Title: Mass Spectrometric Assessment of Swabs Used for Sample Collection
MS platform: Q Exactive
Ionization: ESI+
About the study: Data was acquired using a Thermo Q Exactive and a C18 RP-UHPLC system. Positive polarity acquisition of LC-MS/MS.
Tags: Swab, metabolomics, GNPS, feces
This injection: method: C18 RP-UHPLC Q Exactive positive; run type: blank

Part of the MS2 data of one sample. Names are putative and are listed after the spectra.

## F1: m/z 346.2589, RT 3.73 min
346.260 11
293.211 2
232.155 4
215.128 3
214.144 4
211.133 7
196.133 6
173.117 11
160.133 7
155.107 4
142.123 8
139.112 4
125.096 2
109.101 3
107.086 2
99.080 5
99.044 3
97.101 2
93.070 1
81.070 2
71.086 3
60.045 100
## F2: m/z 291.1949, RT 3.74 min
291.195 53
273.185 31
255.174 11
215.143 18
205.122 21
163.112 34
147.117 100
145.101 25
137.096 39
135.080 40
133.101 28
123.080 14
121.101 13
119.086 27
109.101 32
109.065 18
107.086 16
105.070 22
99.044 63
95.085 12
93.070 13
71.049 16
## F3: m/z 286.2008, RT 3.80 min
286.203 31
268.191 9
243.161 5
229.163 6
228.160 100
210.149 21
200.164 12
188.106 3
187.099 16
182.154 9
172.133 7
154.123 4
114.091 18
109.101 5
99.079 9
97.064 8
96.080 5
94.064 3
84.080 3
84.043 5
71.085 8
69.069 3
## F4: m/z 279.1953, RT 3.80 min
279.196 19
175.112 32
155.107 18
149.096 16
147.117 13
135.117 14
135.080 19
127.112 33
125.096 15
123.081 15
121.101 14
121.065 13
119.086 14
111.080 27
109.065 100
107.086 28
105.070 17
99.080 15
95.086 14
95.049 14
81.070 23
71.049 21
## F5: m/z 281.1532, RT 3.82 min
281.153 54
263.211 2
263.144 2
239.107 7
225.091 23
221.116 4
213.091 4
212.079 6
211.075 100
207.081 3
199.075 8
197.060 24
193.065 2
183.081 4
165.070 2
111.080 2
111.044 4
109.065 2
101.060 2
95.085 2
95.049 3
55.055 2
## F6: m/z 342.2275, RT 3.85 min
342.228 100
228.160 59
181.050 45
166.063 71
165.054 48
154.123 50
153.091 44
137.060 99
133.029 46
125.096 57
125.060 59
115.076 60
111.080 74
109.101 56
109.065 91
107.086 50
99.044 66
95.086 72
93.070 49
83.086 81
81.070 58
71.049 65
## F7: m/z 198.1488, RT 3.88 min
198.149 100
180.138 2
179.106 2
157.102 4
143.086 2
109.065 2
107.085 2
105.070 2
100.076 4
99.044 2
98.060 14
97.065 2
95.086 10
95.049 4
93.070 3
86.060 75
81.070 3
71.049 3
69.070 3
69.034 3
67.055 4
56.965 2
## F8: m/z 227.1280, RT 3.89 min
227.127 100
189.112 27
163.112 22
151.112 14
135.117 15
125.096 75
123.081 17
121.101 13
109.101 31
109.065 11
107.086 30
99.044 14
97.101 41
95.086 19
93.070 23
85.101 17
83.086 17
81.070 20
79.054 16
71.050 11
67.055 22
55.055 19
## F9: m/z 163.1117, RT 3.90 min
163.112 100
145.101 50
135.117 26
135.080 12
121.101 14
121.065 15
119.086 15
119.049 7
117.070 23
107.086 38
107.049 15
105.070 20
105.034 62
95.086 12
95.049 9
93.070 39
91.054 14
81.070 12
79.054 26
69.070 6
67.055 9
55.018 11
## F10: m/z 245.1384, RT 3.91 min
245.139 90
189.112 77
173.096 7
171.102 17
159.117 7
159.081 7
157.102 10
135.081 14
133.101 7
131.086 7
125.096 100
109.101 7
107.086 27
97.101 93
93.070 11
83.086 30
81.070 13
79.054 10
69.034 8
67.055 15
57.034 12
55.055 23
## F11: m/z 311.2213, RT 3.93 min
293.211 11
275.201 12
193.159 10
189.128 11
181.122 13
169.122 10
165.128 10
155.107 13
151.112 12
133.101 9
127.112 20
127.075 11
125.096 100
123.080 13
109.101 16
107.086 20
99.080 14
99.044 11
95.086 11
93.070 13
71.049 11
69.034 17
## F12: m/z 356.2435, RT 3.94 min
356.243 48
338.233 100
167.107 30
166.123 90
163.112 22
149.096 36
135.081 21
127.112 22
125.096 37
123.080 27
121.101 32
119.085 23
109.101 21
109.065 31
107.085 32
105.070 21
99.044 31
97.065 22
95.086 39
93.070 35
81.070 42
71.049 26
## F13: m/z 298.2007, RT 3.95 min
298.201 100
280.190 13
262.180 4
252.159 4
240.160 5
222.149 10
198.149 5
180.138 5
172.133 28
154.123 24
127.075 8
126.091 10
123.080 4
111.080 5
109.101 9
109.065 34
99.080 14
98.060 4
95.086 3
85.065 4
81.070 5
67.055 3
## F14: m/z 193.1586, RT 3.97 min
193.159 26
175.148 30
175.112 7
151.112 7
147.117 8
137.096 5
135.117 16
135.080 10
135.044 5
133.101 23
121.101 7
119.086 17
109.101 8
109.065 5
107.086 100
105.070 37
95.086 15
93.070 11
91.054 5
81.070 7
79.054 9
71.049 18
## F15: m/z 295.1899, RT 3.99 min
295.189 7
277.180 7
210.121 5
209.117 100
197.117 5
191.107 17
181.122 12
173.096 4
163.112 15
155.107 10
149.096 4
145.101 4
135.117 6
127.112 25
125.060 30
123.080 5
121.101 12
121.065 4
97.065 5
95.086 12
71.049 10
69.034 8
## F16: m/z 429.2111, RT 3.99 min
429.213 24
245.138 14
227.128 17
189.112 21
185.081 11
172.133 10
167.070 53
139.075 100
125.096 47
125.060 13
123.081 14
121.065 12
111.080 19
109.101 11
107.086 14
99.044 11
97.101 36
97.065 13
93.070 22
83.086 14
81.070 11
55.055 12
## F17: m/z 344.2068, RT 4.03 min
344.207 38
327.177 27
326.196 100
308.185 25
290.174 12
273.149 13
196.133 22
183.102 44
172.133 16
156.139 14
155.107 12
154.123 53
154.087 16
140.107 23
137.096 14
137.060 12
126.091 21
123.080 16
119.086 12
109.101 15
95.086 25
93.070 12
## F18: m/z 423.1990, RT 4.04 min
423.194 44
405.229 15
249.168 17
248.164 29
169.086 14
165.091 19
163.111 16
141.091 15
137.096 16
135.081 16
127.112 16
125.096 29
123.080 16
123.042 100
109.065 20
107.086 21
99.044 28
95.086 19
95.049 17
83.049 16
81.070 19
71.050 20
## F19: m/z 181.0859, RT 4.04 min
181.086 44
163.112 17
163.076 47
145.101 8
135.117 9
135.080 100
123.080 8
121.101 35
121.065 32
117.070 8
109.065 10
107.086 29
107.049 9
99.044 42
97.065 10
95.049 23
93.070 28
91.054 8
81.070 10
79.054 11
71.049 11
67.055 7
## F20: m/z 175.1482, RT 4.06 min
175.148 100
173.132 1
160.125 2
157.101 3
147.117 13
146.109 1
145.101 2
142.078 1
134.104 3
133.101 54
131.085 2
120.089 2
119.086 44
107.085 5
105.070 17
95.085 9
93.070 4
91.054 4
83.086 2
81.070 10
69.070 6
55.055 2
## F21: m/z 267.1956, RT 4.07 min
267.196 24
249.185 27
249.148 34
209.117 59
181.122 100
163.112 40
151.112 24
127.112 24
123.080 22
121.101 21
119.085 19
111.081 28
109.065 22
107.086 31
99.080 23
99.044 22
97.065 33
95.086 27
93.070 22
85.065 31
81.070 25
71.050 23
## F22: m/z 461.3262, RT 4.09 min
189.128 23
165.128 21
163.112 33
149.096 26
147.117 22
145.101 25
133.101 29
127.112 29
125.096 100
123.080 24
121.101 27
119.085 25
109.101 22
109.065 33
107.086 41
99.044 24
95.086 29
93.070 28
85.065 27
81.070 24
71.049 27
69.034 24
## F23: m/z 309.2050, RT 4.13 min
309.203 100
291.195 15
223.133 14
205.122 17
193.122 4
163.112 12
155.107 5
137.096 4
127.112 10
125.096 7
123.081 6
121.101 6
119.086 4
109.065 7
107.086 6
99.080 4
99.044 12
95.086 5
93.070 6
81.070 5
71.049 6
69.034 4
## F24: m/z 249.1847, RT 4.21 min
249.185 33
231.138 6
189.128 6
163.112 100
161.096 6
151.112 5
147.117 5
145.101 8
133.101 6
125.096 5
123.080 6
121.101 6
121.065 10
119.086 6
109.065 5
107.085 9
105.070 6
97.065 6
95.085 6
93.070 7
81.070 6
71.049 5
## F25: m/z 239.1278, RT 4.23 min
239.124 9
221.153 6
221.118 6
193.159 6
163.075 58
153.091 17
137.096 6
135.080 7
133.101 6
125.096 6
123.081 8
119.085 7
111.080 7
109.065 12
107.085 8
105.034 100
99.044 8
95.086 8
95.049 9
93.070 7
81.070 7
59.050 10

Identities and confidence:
F1 (346.2589): Ion C18H36NO5+; neutral C18H35NO5, RDBE 2; structure open.
Peaks: 60.045 = C2H6NO+; 99.080 = C6H11O+; 139.112 = C9H15O+; 142.123 = C8H16NO+; 155.107 = C9H15O2+ loss of C9H21NO3; 160.133 = C8H18NO2+ loss of C10H18O3; 173.117 = C9H17O3+ loss of C9H19NO2; 232.155 = C11H22NO4+ loss of C7H14O; 346.260 = C18H36NO5+ precursor
F2 (291.1949): Likely formula C18H26O3 ([M+H]+, ion C18H27O3+).
Peaks: 71.049 = C4H7O+; 93.070 = C7H9+ loss of C11H18O3; 95.085 = C7H11+ loss of C11H16O3; 99.044 = C5H7O2+ loss of C13H20O; 105.070 = C8H9+ loss of C10H18O3; 107.086 = C8H11+ loss of C10H16O3; 109.065 = C7H9O+ loss of C11H18O2; 109.101 = C8H13+ loss of C10H14O3; 119.086 = C9H11+ loss of C9H16O3; 133.101 = C10H13+ loss of C8H14O3; 137.096 = C9H13O+ loss of C9H14O2; 145.101 = C11H13+ loss of C7H14O3; 147.117 = C11H15+ loss of C7H12O3; 163.112 = C11H15O+ loss of C7H12O2; 205.122 = C13H17O2+ loss of C5H10O; 215.143 = C15H19O+ loss of C3H8O2; 255.174 = C18H23O+ loss of 2 H2O; 273.185 = C18H25O2+ loss of H2O; 291.195 = C18H27O3+ precursor
F3 (286.2008): Ion formula C15H28NO4+; adduct and structure open.
Peaks: 71.085 = C5H11+; 109.101 = C8H13+ loss of C7H15NO4; 114.091 = C6H12NO+ loss of C9H16O3; 154.123 = C9H16NO+ loss of C6H12O3; 172.133 = C9H18NO2+ loss of C6H10O2; 182.154 = C11H20NO+ loss of C4H8O3; 200.164 = C11H22NO2+ loss of C4H6O2; 210.149 = C12H20NO2+ loss of C3H8O2; 228.160 = C12H22NO3+ loss of C3H6O; 268.191 = C15H26NO3+ loss of H2O; 286.203 = C15H28NO4+ precursor
F4 (279.1953): Ion formula C17H27O3+; adduct and structure open.
Peaks: 71.049 = C4H7O+; 81.070 = C6H9+ loss of C11H18O3; 95.049 = C6H7O+ loss of C11H20O2; 95.086 = C7H11+ loss of C10H16O3; 99.080 = C6H11O+ loss of C11H16O2; 105.070 = C8H9+ loss of C9H18O3; 107.086 = C8H11+ loss of C9H16O3; 109.065 = C7H9O+ loss of C10H18O2; 111.080 = C7H11O+ loss of C10H16O2; 119.086 = C9H11+ loss of C8H16O3; 121.065 = C8H9O+ loss of C9H18O2; 127.112 = C8H15O+ loss of C9H12O2; 135.117 = C10H15+ loss of C7H12O3; 147.117 = C11H15+ loss of C6H12O3; 149.096 = C10H13O+ loss of C7H14O2; 155.107 = C9H15O2+ loss of C8H12O; 175.112 = C12H15O+ loss of C5H12O2; 279.196 = C17H27O3+ precursor
F5 (281.1532): Ion formula C19H21O2+; adduct and structure open.
Peaks: 111.044 = C6H7O2+ loss of C13H14; 183.081 = C13H11O+ loss of C6H10O; 197.060 = C13H9O2+ loss of C6H12; 199.075 = C13H11O2+ loss of C6H10; 211.075 = C14H11O2+ loss of C5H10; 213.091 = C14H13O2+ loss of C5H8; 225.091 = C15H13O2+ loss of C4H8; 239.107 = C16H15O2+ loss of C3H6; 281.153 = C19H21O2+ precursor
F6 (342.2275): Ion formula C18H32NO5+; adduct and structure open.
Peaks: 71.049 = C4H7O+; 81.070 = C6H9+; 83.086 = C6H11+; 93.070 = C7H9+; 95.086 = C7H11+; 99.044 = C5H7O2+; 107.086 = C8H11+; 109.065 = C7H9O+; 109.101 = C8H13+; 111.080 = C7H11O+; 115.076 = C6H11O2+; 125.060 = C7H9O2+; 133.029 = C8H5O2+; 137.060 = C8H9O2+; 153.091 = C9H13O2+ loss of C9H19NO3; 154.123 = C9H16NO+ loss of C9H16O4; 165.054 = C9H9O3+ loss of C9H23NO2; 166.063 = C9H10O3+•; 181.050 = C9H9O4+ loss of C9H23NO; 228.160 = C12H22NO3+ loss of C6H10O2; 342.228 = C18H32NO5+ precursor
F7 (198.1488): Ion formula C11H20NO2+; adduct and structure open.
Peaks: 67.055 = C5H7+ loss of C6H13NO2; 86.060 = C4H8NO+ loss of C7H12O; 95.049 = C6H7O+ loss of C5H13NO; 95.086 = C7H11+ loss of C4H9NO2; 98.060 = C5H8NO+ loss of C6H12O; 100.076 = C5H10NO+ loss of C6H10O; 198.149 = C11H20NO2+ precursor
F8 (227.1280): Ion formula C12H19O4+; adduct and structure open.
Peaks: 55.055 = C4H7+ loss of C8H12O4; 67.055 = C5H7+ loss of C7H12O4; 71.050 = C4H7O+ loss of C8H12O3; 79.054 = C6H7+ loss of C6H12O4; 81.070 = C6H9+ loss of C6H10O4; 83.086 = C6H11+ loss of C6H8O4; 85.101 = C6H13+ loss of C6H6O4; 93.070 = C7H9+ loss of C5H10O4; 95.086 = C7H11+ loss of C5H8O4; 97.101 = C7H13+ loss of C5H6O4; 99.044 = C5H7O2+ loss of C7H12O2; 107.086 = C8H11+ loss of C4H8O4; 109.065 = C7H9O+ loss of C5H10O3; 109.101 = C8H13+ loss of C4H6O4; 135.117 = C10H15+ loss of C2H4O4; 151.112 = C10H15O+ loss of C2H4O3; 163.112 = C11H15O+ loss of CH2O2 + H2O; 189.112 = C9H17O4+ loss of C3H2; 227.127 = C12H19O4+ precursor
F9 (163.1117): Ion formula C11H15O+; adduct and structure open.
Peaks: 55.018 = C3H3O+ loss of C8H12; 67.055 = C5H7+ loss of C6H8O; 69.070 = C5H9+ loss of C6H6O; 79.054 = C6H7+ loss of C5H8O; 81.070 = C6H9+ loss of C5H6O; 91.054 = C7H7+ loss of C4H8O; 93.070 = C7H9+ loss of C4H6O; 95.049 = C6H7O+ loss of C5H8; 95.086 = C7H11+ loss of C4H4O; 105.034 = C7H5O+ loss of C4H10; 105.070 = C8H9+ loss of C3H6O; 107.049 = C7H7O+ loss of C4H8; 107.086 = C8H11+ loss of C3H4O; 117.070 = C9H9+ loss of C2H6O; 119.049 = C8H7O+ loss of C3H8; 119.086 = C9H11+ loss of C2H4O; 121.065 = C8H9O+ loss of C3H6; 135.117 = C10H15+ loss of CO; 145.101 = C11H13+ loss of H2O; 163.112 = C11H15O+ precursor
F10 (245.1384): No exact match. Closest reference: Diethyl 2-methyl-3-oxosuccinate, CCOC(=O)C(=O)C(C)C(=O)OCC ([M+H]+ 203.0914), shifted by +42.0470 (+C3H6). 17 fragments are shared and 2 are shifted. Ion C12H21O5+, neutral C12H20O5. The formula is firmer than the structure.
Peaks: 55.055 = C4H7+ loss of C8H14O5; 57.034 = C3H5O+ loss of C9H16O4; 67.055 = C5H7+ loss of C7H14O5; 69.034 = C4H5O+ loss of C8H16O4; 79.054 = C6H7+ loss of C6H14O5; 81.070 = C6H9+ loss of C6H12O5; 83.086 = C6H11+ loss of C6H10O5; 93.070 = C7H9+ loss of C5H12O5; 97.101 = C7H13+ loss of C5H8O5; 107.086 = C8H11+ loss of C4H10O5; 109.101 = C8H13+ loss of C4H8O5; 171.102 = C9H15O3+ loss of C3H6O2; 189.112 = C9H17O4+ loss of C3H4O; 245.139 = C12H21O5+ precursor
F11 (311.2213): Ion formula C18H31O4+; adduct and structure open.
Peaks: 69.034 = C4H5O+; 71.049 = C4H7O+; 93.070 = C7H9+; 95.086 = C7H11+; 99.044 = C5H7O2+; 99.080 = C6H11O+; 107.086 = C8H11+; 109.101 = C8H13+; 127.075 = C7H11O2+ loss of C11H20O2; 127.112 = C8H15O+ loss of C10H16O3; 133.101 = C10H13+ loss of C8H18O4; 151.112 = C10H15O+ loss of C8H16O3; 155.107 = C9H15O2+ loss of C9H16O2; 165.128 = C11H17O+ loss of C7H14O3; 169.122 = C10H17O2+ loss of C8H14O2; 181.122 = C11H17O2+ loss of C7H14O2; 193.159 = C13H21O+ loss of C5H10O3; 275.201 = C18H27O2+ loss of 2 H2O; 293.211 = C18H29O3+ loss of H2O
F12 (356.2435): Best ion formula, uncertain: C19H34NO5+.
Peaks: 71.049 = C4H7O+; 81.070 = C6H9+; 93.070 = C7H9+; 95.086 = C7H11+; 97.065 = C6H9O+; 99.044 = C5H7O2+; 105.070 = C8H9+; 107.085 = C8H11+; 109.065 = C7H9O+; 109.101 = C8H13+; 119.085 = C9H11+; 127.112 = C8H15O+; 149.096 = C10H13O+; 163.112 = C11H15O+ loss of C8H19NO4; 166.123 = C10H16NO+ loss of C9H18O4; 167.107 = C10H15O2+ loss of C9H19NO3; 338.233 = C19H32NO4+ loss of H2O; 356.243 = C19H34NO5+ precursor
F13 (298.2007): Ion formula C16H28NO4+; adduct and structure open.
Peaks: 67.055 = C5H7+; 81.070 = C6H9+; 85.065 = C5H9O+; 95.086 = C7H11+; 98.060 = C5H8NO+; 99.080 = C6H11O+ loss of C10H17NO3; 109.065 = C7H9O+ loss of C9H19NO3; 109.101 = C8H13+ loss of C8H15NO4; 111.080 = C7H11O+ loss of C9H17NO3; 126.091 = C7H12NO+ loss of C9H16O3; 127.075 = C7H11O2+ loss of C9H17NO2; 154.123 = C9H16NO+ loss of C7H12O3; 172.133 = C9H18NO2+ loss of C7H10O2; 180.138 = C11H18NO+ loss of C5H10O3; 198.149 = C11H20NO2+ loss of C5H8O2; 222.149 = C13H20NO2+ loss of C3H8O2; 240.160 = C13H22NO3+ loss of C3H6O; 252.159 = C14H22NO3+ loss of C2H6O; 262.180 = C16H24NO2+ loss of 2 H2O; 280.190 = C16H26NO3+ loss of H2O; 298.201 = C16H28NO4+ precursor
F14 (193.1586): Ion formula C13H21O+; adduct and structure open.
Peaks: 71.049 = C4H7O+ loss of C9H14; 79.054 = C6H7+ loss of C7H14O; 81.070 = C6H9+ loss of C7H12O; 91.054 = C7H7+ loss of C6H14O; 93.070 = C7H9+ loss of C6H12O; 95.086 = C7H11+ loss of C6H10O; 105.070 = C8H9+ loss of C5H12O; 107.086 = C8H11+ loss of C5H10O; 109.065 = C7H9O+ loss of C6H12; 109.101 = C8H13+ loss of C5H8O; 119.086 = C9H11+ loss of C4H10O; 133.101 = C10H13+ loss of C3H8O; 135.117 = C10H15+ loss of C3H6O; 137.096 = C9H13O+ loss of C4H8; 147.117 = C11H15+ loss of C2H6O; 151.112 = C10H15O+ loss of C3H6; 175.148 = C13H19+ loss of H2O; 193.159 = C13H21O+ precursor
F15 (295.1899): Likely formula C17H26O4 ([M+H]+, ion C17H27O4+).
Peaks: 69.034 = C4H5O+; 71.049 = C4H7O+; 95.086 = C7H11+; 97.065 = C6H9O+ loss of C11H18O3; 121.065 = C8H9O+ loss of C9H18O3; 125.060 = C7H9O2+ loss of C10H18O2; 127.112 = C8H15O+ loss of C9H12O3; 135.117 = C10H15+ loss of C7H12O4; 145.101 = C11H13+ loss of C6H14O4; 149.096 = C10H13O+ loss of C7H14O3; 155.107 = C9H15O2+ loss of C8H12O2; 163.112 = C11H15O+ loss of C6H12O3; 181.122 = C11H17O2+ loss of C6H10O2; 191.107 = C12H15O2+ loss of C5H12O2; 197.117 = C11H17O3+ loss of C6H10O; 209.117 = C12H17O3+ loss of C5H10O; 277.180 = C17H25O3+ loss of H2O; 295.189 = C17H27O4+ precursor
F16 (429.2111): Ion formula C21H33O9+; adduct and structure open.
Peaks: 55.055 = C4H7+; 81.070 = C6H9+; 83.086 = C6H11+; 93.070 = C7H9+; 97.065 = C6H9O+; 97.101 = C7H13+; 99.044 = C5H7O2+; 107.086 = C8H11+; 109.101 = C8H13+; 111.080 = C7H11O+; 121.065 = C8H9O+; 125.060 = C7H9O2+; 139.075 = C8H11O2+; 167.070 = C9H11O3+; 185.081 = C9H13O4+; 189.112 = C9H17O4+; 227.128 = C12H19O4+; 245.138 = C12H21O5+ loss of C9H12O4; 429.213 = C21H33O9+ precursor
F17 (344.2068): Ion formula C17H30NO6+; adduct and structure open.
Peaks: 93.070 = C7H9+; 95.086 = C7H11+; 109.101 = C8H13+; 119.086 = C9H11+; 126.091 = C7H12NO+; 137.060 = C8H9O2+; 137.096 = C9H13O+; 140.107 = C8H14NO+; 154.087 = C8H12NO2+ loss of C9H18O4; 154.123 = C9H16NO+ loss of C8H14O5; 155.107 = C9H15O2+ loss of C8H15NO4; 156.139 = C9H18NO+ loss of C8H12O5; 172.133 = C9H18NO2+ loss of C8H12O4; 183.102 = C10H15O3+ loss of C7H15NO3; 196.133 = C11H18NO2+ loss of C6H12O4; 273.149 = C17H21O3+ loss of H9NO3; 290.174 = C17H24NO3+ loss of 3 H2O; 308.185 = C17H26NO4+ loss of 2 H2O; 326.196 = C17H28NO5+ loss of H2O; 344.207 = C17H30NO6+ precursor
F18 (423.1990): Ion formula C20H32NaO8+; adduct and structure open. Another ion of the same compound would help confirm this.
Peaks: 71.050 = C4H7O+; 81.070 = C6H9+; 83.049 = C5H7O+; 95.049 = C6H7O+; 95.086 = C7H11+; 99.044 = C5H7O2+; 107.086 = C8H11+; 109.065 = C7H9O+; 123.042 = C5H8NaO2+; 127.112 = C8H15O+; 137.096 = C9H13O+; 141.091 = C8H13O2+; 163.111 = C11H15O+; 165.091 = C10H13O2+; 169.086 = C9H13O3+; 423.194 = C20H32NaO8+ precursor
F19 (181.0859): Ion formula C10H13O3+; adduct and structure open.
Peaks: 67.055 = C5H7+ loss of C5H6O3; 71.049 = C4H7O+ loss of C6H6O2; 79.054 = C6H7+ loss of C4H6O3; 81.070 = C6H9+ loss of C4H4O3; 91.054 = C7H7+ loss of C3H6O3; 93.070 = C7H9+ loss of C3H4O3; 95.049 = C6H7O+ loss of C4H6O2; 97.065 = C6H9O+ loss of C4H4O2; 99.044 = C5H7O2+ loss of C5H6O; 107.049 = C7H7O+ loss of C3H6O2; 107.086 = C8H11+ loss of C2H2O3; 109.065 = C7H9O+ loss of C3H4O2; 117.070 = C9H9+ loss of CH2O2 + H2O; 121.065 = C8H9O+ loss of C2H4O2; 163.076 = C10H11O2+ loss of H2O; 181.086 = C10H13O3+ precursor
F20 (175.1482): Ion formula C13H19+; adduct and structure open.
Peaks: 55.055 = C4H7+ loss of C9H12; 69.070 = C5H9+ loss of C8H10; 81.070 = C6H9+ loss of C7H10; 91.054 = C7H7+ loss of C6H12; 93.070 = C7H9+ loss of C6H10; 95.085 = C7H11+ loss of C6H8; 105.070 = C8H9+ loss of C5H10; 107.085 = C8H11+ loss of C5H8; 119.086 = C9H11+ loss of C4H8; 133.101 = C10H13+ loss of C3H6; 147.117 = C11H15+ loss of C2H4; 175.148 = C13H19+ precursor
Chance of each structure for C13H20O [M+H-H2O]+: 0.12 2,5,5-trimethyl-1,3,6,7-tetrahydronaphthalen-2-ol, CC1(O)CC=C2C(=CCCC2(C)C)C1; 0.03 CC1=CC2=CC(O)CC(C)(C)C2CC1 (in silico); 0.85 something else
F21 (267.1956): Ion formula C16H27O3+; adduct and structure open.
Peaks: 71.050 = C4H7O+ loss of C12H20O2; 81.070 = C6H9+ loss of C10H18O3; 85.065 = C5H9O+ loss of C11H18O2; 93.070 = C7H9+ loss of C9H18O3; 95.086 = C7H11+ loss of C9H16O3; 97.065 = C6H9O+ loss of C10H18O2; 99.044 = C5H7O2+ loss of C11H20O; 99.080 = C6H11O+ loss of C10H16O2; 107.086 = C8H11+ loss of C8H16O3; 109.065 = C7H9O+ loss of C9H18O2; 111.081 = C7H11O+ loss of C9H16O2; 119.085 = C9H11+ loss of C7H16O3; 127.112 = C8H15O+ loss of C8H12O2; 151.112 = C10H15O+ loss of C6H12O2; 163.112 = C11H15O+ loss of C5H12O2; 181.122 = C11H17O2+ loss of C5H10O; 209.117 = C12H17O3+ loss of C4H10; 249.185 = C16H25O2+ loss of H2O; 267.196 = C16H27O3+ precursor
F22 (461.3262): Ion formula C28H45O5+; adduct and structure open.
Peaks: 69.034 = C4H5O+; 71.049 = C4H7O+; 81.070 = C6H9+; 85.065 = C5H9O+; 93.070 = C7H9+; 95.086 = C7H11+; 99.044 = C5H7O2+; 107.086 = C8H11+; 109.065 = C7H9O+; 109.101 = C8H13+; 119.085 = C9H11+; 127.112 = C8H15O+; 133.101 = C10H13+; 145.101 = C11H13+; 147.117 = C11H15+; 149.096 = C10H13O+; 163.112 = C11H15O+; 165.128 = C11H17O+; 189.128 = C13H17O+
F23 (309.2050): No annotation.
F24 (249.1847): Ion formula C16H25O2+; adduct and structure open.
Peaks: 71.049 = C4H7O+ loss of C12H18O; 81.070 = C6H9+ loss of C10H16O2; 93.070 = C7H9+ loss of C9H16O2; 95.085 = C7H11+ loss of C9H14O2; 97.065 = C6H9O+ loss of C10H16O; 105.070 = C8H9+ loss of C8H16O2; 107.085 = C8H11+ loss of C8H14O2; 109.065 = C7H9O+ loss of C9H16O; 119.086 = C9H11+ loss of C7H14O2; 121.065 = C8H9O+ loss of C8H16O; 133.101 = C10H13+ loss of C6H12O2; 145.101 = C11H13+ loss of C5H12O2; 147.117 = C11H15+ loss of C5H10O2; 151.112 = C10H15O+ loss of C6H10O; 161.096 = C11H13O+ loss of C5H12O; 163.112 = C11H15O+ loss of C5H10O; 189.128 = C13H17O+ loss of C3H8O; 249.185 = C16H25O2+ precursor
F25 (239.1278): Likely formula C13H18O4 ([M+H]+, ion C13H19O4+). Class: Benzene and substituted derivatives.
Peaks: 59.050 = C3H7O+ loss of C10H12O3; 81.070 = C6H9+ loss of C7H10O4; 93.070 = C7H9+ loss of C6H10O4; 95.049 = C6H7O+ loss of C7H12O3; 95.086 = C7H11+ loss of C6H8O4; 99.044 = C5H7O2+ loss of C8H12O2; 105.034 = C7H5O+ loss of C6H14O3; 107.085 = C8H11+ loss of C5H8O4; 109.065 = C7H9O+ loss of C6H10O3; 111.080 = C7H11O+ loss of C6H8O3; 119.085 = C9H11+ loss of C4H8O4; 133.101 = C10H13+ loss of C3H6O4; 137.096 = C9H13O+ loss of C4H6O3; 153.091 = C9H13O2+ loss of C4H6O2; 163.075 = C10H11O2+ loss of C3H8O2; 221.118 = C13H17O3+ loss of H2O
